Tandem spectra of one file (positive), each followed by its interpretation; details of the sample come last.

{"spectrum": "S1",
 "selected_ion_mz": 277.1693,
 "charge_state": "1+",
 "ms2": [[134.0963, 11, "C9H12N+"], [144.0805, 100, "C10H10N+"], [277.1693, 41, "precursor"]]}
Result: Ion formula C19H21N2+; adduct and structure open. Confidence 0.98. Elutes at 9.0 min.

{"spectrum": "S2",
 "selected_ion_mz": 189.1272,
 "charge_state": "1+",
 "ms2": [[83.0495, 1, "C5H7O+"], [106.9045, 1], [118.9493, 1], [119.0854, 3, "C9H11+"], [133.1009, 7, "C10H13+"], [145.1011, 1, "C11H13+"], [147.0799, 1, "C10H11O+"], [147.1161, 3, "C11H15+"], [147.9307, 1], [156.0931, 1], [161.0957, 1, "C11H13O+"], [161.1321, 10, "C12H17+"], [171.1163, 4, "C13H15+"], [174.1035, 12, "C12H14O+•"], [187.1111, 3], [189.1269, 100, "precursor"]]}
Result: Ion formula C13H17O+; adduct and structure open. Confidence 1.00. Elutes at 9.0 min.

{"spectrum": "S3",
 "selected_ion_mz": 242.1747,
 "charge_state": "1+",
 "ms2": [[70.0656, 6, "C4H8N+"], [72.0812, 13, "C4H10N+"], [130.0862, 4], [140.1434, 3], [168.1379, 6, "C10H18NO+"], [196.1329, 12, "C11H18NO2+"], [196.1691, 4, "C12H22NO+"], [224.1640, 100, "C13H22NO2+"], [242.1744, 26, "precursor"]]}
Result: C13H24NO3+; most likely C13H23NO3 as [M+H]+. No structure assigned. Confidence 0.95. Elutes at 9.1 min.
Structure candidates for C13H23NO3 [M+H]+, most likely first: O=C(O)CCCCCCCC(=O)N1CCCC1 (in silico) 20%; something else 80%

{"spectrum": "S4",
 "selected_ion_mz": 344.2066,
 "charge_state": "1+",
 "ms2": [[72.0813, 81, "C4H10N+"], [89.0600, 9, "C4H9O2+"], [109.1013, 10, "C8H13+"], [111.0442, 16, "C6H7O2+"], [118.0863, 32, "C5H12NO2+"], [133.0857, 7, "C6H13O3+"], [153.1267, 7, "C10H17O+"], [163.1114, 17, "C11H15O+"], [173.0955, 5, "C12H13O+"], [181.1219, 38, "C11H17O2+"], [191.1063, 48], [209.1169, 23, "C12H17O3+"], [227.1273, 100, "C12H19O4+"], [280.1901, 10, "C16H26NO3+"], [298.2006, 80, "C16H28NO4+"], [326.1956, 58, "C17H28NO5+"], [327.2010, 13], [344.2066, 26, "precursor"]]}
Result: C17H30NO6+; most likely C17H29NO6 as [M+H]+. No structure assigned. Confidence 0.99. Elutes at 9.1 min.
Structure candidates for C17H29NO6 [M+H]+, most likely first: CC(C)C(NC(=O)CCC(=O)CCCCCCCC(=O)O)C(=O)O (in silico) 7%; CC(C)C(NC(=O)CCCCCCCC(=O)CCC(=O)O)C(=O)O (in silico) 3%; something else 90%

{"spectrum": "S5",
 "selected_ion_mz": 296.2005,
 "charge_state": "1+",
 "ms2": [[86.0606, 1, "C4H8NO+"], [88.0759, 1, "C4H10NO+"], [96.9956, 1], [121.0647, 15, "C8H9O+"], [176.1428, 18, "C12H18N+"], [184.0187, 5], [240.0799, 1], [278.1418, 1], [278.1766, 1], [296.2003, 100, "precursor"]]}
Result: Ion formula C20H26NO+; adduct and structure open. Confidence 0.99. Elutes at 9.3 min.

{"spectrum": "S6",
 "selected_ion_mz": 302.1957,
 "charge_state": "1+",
 "ms2": [[72.0812, 15], [86.0967, 100, "C5H12N+"], [97.1014, 4], [118.0861, 6], [125.0960, 8, "C8H13O+"], [132.1017, 32, "C6H14NO2+"], [189.1115, 6], [238.1795, 56, "C14H24NO2+"], [256.1900, 97, "C14H26NO3+"], [284.1848, 55, "C15H26NO4+"], [302.1955, 15, "precursor"]]}
Result: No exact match. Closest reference: 3-hydroxypentanoyl leucine, CCC(O)CC(=O)NC(CC(C)C)C(=O)O ([M+H]+ 232.1543), shifted by +70.0419 (+C4H6O). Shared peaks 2, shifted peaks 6. That gives C15H27NO5 ([M+H]+). The scaffold is a hypothesis. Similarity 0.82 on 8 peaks. Elutes at 9.3 min.

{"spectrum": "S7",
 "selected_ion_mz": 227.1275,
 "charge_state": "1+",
 "ms2": [[81.0701, 3, "C6H9+"], [83.0858, 2, "C6H11+"], [93.0702, 4, "C7H9+"], [95.0858, 10, "C7H11+"], [100.1123, 2], [107.0495, 2], [107.0857, 4, "C8H11+"], [119.0855, 3, "C9H11+"], [121.1012, 5, "C9H13+"], [135.1166, 25, "C10H15+"], [145.1009, 9, "C11H13+"], [163.1114, 50, "C11H15O+"], [181.1219, 15, "C11H17O2+"], [209.1164, 3, "C12H17O3+"], [209.1656, 2], [227.1273, 100, "precursor"]]}
Result: C12H19O4+; most likely C12H18O4 as [M+H]+. No structure assigned. Confidence 0.91. Elutes at 9.4 min.

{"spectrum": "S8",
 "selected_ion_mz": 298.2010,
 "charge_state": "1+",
 "ms2": [[72.0812, 81, "C4H10N+"], [154.0860, 6, "C8H12NO2+"], [163.1114, 4, "C11H15O+"], [181.1221, 6, "C11H17O2+"], [191.1062, 10], [209.1166, 9, "C12H17O3+"], [227.1271, 9, "C12H19O4+"], [280.1901, 87, "C16H26NO3+"], [298.2021, 100, "precursor"]]}
Result: Ion formula C16H28NO4+; adduct and structure open. Confidence 0.99. Elutes at 9.4 min.
Structure candidates for C16H27NO4 [M+H]+, most likely first: CC(O)C(O)C=CC=CCCC=CC(=O)NCC(C)(C)O 11%; O=C(O)CCCCCCCC(=O)CCC(=O)N1CCCC1 (in silico) 4%; something else 85%

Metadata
Organism: Solanum
Mass spectrometer: Q Exactive Plus
Preparation in this study: Herbarium plant material extracted; LC-MS/MS on Q Exactive Plus in positive mode.
This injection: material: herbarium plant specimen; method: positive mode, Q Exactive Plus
Dataset: RFA Herbarium Solanum samples 2018
